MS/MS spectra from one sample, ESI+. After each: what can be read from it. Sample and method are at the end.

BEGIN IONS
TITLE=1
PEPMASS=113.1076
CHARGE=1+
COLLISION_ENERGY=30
56.050 7 C3H6N+ (loss of C3H7N)
58.066 13 C3H8N+ (loss of C3H5N)
70.065 100 C4H8N+ (loss of C2H5N)
72.081 5 C4H10N+ (loss of C2H3N)
79.054 4
81.058 2
96.081 69 C6H10N+ (loss of NH3)
113.108 43 precursor
END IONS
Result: Composition C6H13N2+; not identified further. (p = 1.00). Retention time: 12.8 min.

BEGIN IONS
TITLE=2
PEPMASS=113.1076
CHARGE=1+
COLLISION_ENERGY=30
56.050 5 C3H6N+ (loss of C3H7N)
58.066 13 C3H8N+ (loss of C3H5N)
70.065 100 C4H8N+ (loss of C2H5N)
72.081 6 C4H10N+ (loss of C2H3N)
79.055 3
81.058 2
96.081 80 C6H10N+ (loss of NH3)
113.108 52 precursor
END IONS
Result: Composition C6H13N2+; not identified further. (p = 1.00). Retention time: 12.8 min.

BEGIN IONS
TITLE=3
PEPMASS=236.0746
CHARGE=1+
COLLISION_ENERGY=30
95.050 6 C6H7O+ (loss of C6H7NOS)
141.001 13 C6H5O2S+ (piece *S(=O)(=O)c1ccccc1)
201.935 10
219.048 100 C12H11O2S+ (loss of NH3)
END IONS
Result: [M+NH4]+ of C12H10O2S: Diphenylsulfone, O=S(=O)(c1ccccc1)c1ccccc1. Class: Benzene and substituted derivatives. (p = 0.95). Retention time: 12.8 min.
Candidates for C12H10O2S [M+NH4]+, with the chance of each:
- 95% Diphenylsulfone, O=S(=O)(c1ccccc1)c1ccccc1
- 5% none of these

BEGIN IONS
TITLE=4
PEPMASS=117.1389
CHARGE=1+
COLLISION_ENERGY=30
54.972 17
58.066 46 C3H8N+ (loss of C3H9N)
72.081 25 C4H10N+ (loss of C2H7N)
73.084 17
73.938 18
100.112 100 C6H14N+ (loss of NH3)
END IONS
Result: Likely formula C6H16N2 ([M+H]+, ion C6H17N2+). Class: Organonitrogen compounds. (p = 0.97). Retention time: 12.8 min.

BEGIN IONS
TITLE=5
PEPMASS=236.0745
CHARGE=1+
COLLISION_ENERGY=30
95.050 5 C6H7O+ (loss of C6H7NOS)
141.001 36 C6H5O2S+ (piece *S(=O)(=O)c1ccccc1)
177.054 7
201.943 5
219.048 100 C12H11O2S+ (loss of NH3)
END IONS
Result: [M+NH4]+ of C12H10O2S: Diphenylsulfone, O=S(=O)(c1ccccc1)c1ccccc1. Class: Benzene and substituted derivatives. (p = 0.95). Retention time: 12.9 min.
Candidates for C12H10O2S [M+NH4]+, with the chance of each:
- 95% Diphenylsulfone, O=S(=O)(c1ccccc1)c1ccccc1
- 5% none of these

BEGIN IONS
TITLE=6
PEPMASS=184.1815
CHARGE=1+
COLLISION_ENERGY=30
72.081 59 C4H10N+ (loss of C6H12N2)
96.081 7 C6H10N+ (loss of C4H12N2)
113.108 100 C6H13N2+ (loss of C4H9N)
139.123 5 C8H15N2+ (loss of C2H7N)
141.139 2
184.182 5 precursor
END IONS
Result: Composition C10H22N3+; not identified further. (p = 1.00). Retention time: 12.7 min.

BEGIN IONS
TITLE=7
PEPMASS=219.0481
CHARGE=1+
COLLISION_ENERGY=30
53.039 16 C4H5+ (loss of C8H6O2S)
82.945 6
95.049 69 C6H7O+ (loss of C6H4OS)
105.045 22
141.001 88 C6H5O2S+ (loss of C6H6)
219.048 100 precursor
END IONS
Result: Likely formula C12H10O2S ([M+H]+, ion C12H11O2S+). (p = 1.00). Retention time: 12.8 min.
Candidates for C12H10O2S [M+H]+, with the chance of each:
- 47% Diphenylsulfone, O=S(=O)(c1ccccc1)c1ccccc1
- 53% none of these

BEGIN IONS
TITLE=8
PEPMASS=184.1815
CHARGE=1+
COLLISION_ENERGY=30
70.066 3
72.081 61 C4H10N+ (loss of C6H12N2)
96.081 7 C6H10N+ (loss of C4H12N2)
113.108 100 C6H13N2+ (loss of C4H9N)
139.123 8 C8H15N2+ (loss of C2H7N)
184.182 6 precursor
END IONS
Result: Composition C10H22N3+; not identified further. (p = 1.00). Retention time: 12.8 min.

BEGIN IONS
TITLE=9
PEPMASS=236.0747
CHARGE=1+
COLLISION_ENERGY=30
95.049 8 C6H7O+ (loss of C6H7NOS)
141.001 24 C6H5O2S+ (piece *S(=O)(=O)c1ccccc1)
149.918 4
219.048 100 C12H11O2S+ (loss of NH3)
236.072 7 precursor
END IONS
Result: [M+NH4]+ of C12H10O2S: Diphenylsulfone, O=S(=O)(c1ccccc1)c1ccccc1. Class: Benzene and substituted derivatives. (p = 0.95). Retention time: 12.7 min.
Candidates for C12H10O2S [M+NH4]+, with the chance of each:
- 95% Diphenylsulfone, O=S(=O)(c1ccccc1)c1ccccc1
- 5% none of these

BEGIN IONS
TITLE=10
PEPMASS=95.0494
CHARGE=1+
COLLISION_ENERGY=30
53.039 8 C4H5+ (loss of C2H2O)
67.055 16 C5H7+ (loss of CO)
79.895 4
95.049 100 precursor
END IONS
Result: Composition C6H7O+; not identified further. (p = 0.98). Retention time: 12.7 min.

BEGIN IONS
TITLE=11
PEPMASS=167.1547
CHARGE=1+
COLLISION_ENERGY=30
55.018 1
68.921 1
84.960 6
102.970 1
122.096 1 C8H12N+ (loss of C2H7N)
124.112 1 C8H14N+ (loss of C2H5N)
125.108 10 C7H13N2+ (loss of C3H6)
139.123 3 C8H15N2+ (loss of C2H4)
152.130 1
167.155 100 precursor
END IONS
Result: Composition C10H19N2+; not identified further. (p = 0.99). Retention time: 12.7 min.

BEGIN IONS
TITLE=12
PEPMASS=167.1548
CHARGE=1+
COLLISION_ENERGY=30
84.960 5
102.971 1
122.096 1 C8H12N+ (loss of C2H7N)
124.113 1 C8H14N+ (loss of C2H5N)
125.108 10 C7H13N2+ (loss of C3H6)
126.973 1
139.124 1 C8H15N2+ (loss of C2H4)
147.162 1
152.131 1
167.155 100 precursor
END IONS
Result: Composition C10H19N2+; not identified further. (p = 0.99). Retention time: 12.8 min.

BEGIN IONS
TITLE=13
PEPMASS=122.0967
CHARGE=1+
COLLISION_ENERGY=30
79.055 2 C6H7+ (loss of C2H5N)
81.070 1 C6H9+ (loss of C2H3N)
94.065 1 C6H8N+ (loss of C2H4)
122.097 100 precursor
END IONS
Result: Composition C8H12N+; not identified further. (p = 0.99). Retention time: 12.8 min.

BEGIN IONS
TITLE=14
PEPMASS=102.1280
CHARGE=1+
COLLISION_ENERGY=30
58.066 7 C3H8N+ (loss of C3H8)
60.081 9 C3H10N+ (loss of C3H6)
72.081 3 C4H10N+ (loss of C2H6)
74.060 1
74.097 17 C4H12N+ (loss of C2H4)
102.128 100 precursor
END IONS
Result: Composition C6H16N+; not identified further. Class: Organonitrogen compounds. (p = 1.00). Retention time: 12.8 min.

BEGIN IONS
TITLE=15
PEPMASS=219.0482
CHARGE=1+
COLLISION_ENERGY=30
53.039 18 C4H5+ (loss of C8H6O2S)
77.039 4
82.945 4
95.049 69 C6H7O+ (loss of C6H4OS)
105.045 23
141.001 100 C6H5O2S+ (loss of C6H6)
219.048 97 precursor
END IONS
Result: Likely formula C12H10O2S ([M+H]+, ion C12H11O2S+). Class: Benzene and substituted derivatives. (p = 1.00). Retention time: 12.8 min.
Candidates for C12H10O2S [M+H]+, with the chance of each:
- 47% Diphenylsulfone, O=S(=O)(c1ccccc1)c1ccccc1
- 53% none of these

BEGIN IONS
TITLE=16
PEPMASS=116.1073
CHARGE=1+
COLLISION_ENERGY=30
56.962 3
70.065 5 C4H8N+ (loss of C2H6O)
72.081 100 C4H10N+ (loss of C2H4O)
74.096 23 C4H12N+ (loss of C2H2O)
83.926 3
98.096 20 C6H12N+ (loss of H2O)
116.107 12 precursor
END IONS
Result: Composition C6H14NO+; not identified further. (p = 1.00). Retention time: 12.8 min.

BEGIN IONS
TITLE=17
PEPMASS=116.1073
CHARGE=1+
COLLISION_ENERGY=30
72.081 100 C4H10N+ (loss of C2H4O)
74.097 18 C4H12N+ (loss of C2H2O)
74.931 3
98.096 23 C6H12N+ (loss of H2O)
116.107 13 precursor
END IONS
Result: Composition C6H14NO+; not identified further. (p = 1.00). Retention time: 12.7 min.

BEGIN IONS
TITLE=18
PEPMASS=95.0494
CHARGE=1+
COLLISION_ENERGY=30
53.039 5 C4H5+ (loss of C2H2O)
56.044 3
56.981 3
67.055 7 C5H7+ (loss of CO)
95.049 100 precursor
END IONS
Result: Composition C6H7O+; not identified further. (p = 0.99). Retention time: 12.8 min.
Candidates, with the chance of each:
- 14% 2-(2-methylidenecyclopropylidene)acetaldehyde, C=C1CC1=CC=O as [M+H]+
- 5% 5-Methylfurfuryl alcohol, Cc1ccc(CO)o1 as [M+H-H2O]+
- 81% none of these

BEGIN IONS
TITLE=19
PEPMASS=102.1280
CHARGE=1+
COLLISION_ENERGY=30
58.065 7 C3H8N+ (loss of C3H8)
60.081 8 C3H10N+ (loss of C3H6)
72.081 3 C4H10N+ (loss of C2H6)
74.060 1
74.097 16 C4H12N+ (loss of C2H4)
102.128 100 precursor
END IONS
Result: Composition C6H16N+; not identified further. Class: Organonitrogen compounds. (p = 1.00). Retention time: 12.8 min.

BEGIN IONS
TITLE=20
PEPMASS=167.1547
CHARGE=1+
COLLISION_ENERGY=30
62.094 1
84.960 5
98.096 1 C6H12N+ (loss of C4H7N)
102.971 1
120.981 1
122.096 1 C8H12N+ (loss of C2H7N)
124.112 1 C8H14N+ (loss of C2H5N)
125.108 11 C7H13N2+ (loss of C3H6)
139.123 3 C8H15N2+ (loss of C2H4)
148.194 1
167.155 100 precursor
END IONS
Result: Composition C10H19N2+; not identified further. (p = 0.99). Retention time: 12.8 min.

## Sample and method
Source: Homo sapiens
Acquired on: Thermo Q Exactive Plus Orbitrap
Study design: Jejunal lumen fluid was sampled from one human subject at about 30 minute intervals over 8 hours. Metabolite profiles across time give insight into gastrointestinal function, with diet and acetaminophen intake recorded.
Run details: method: HILIC, positive mode; time: time point 16; material: jejunum lumen supernatant; factor: Time point 16
Project: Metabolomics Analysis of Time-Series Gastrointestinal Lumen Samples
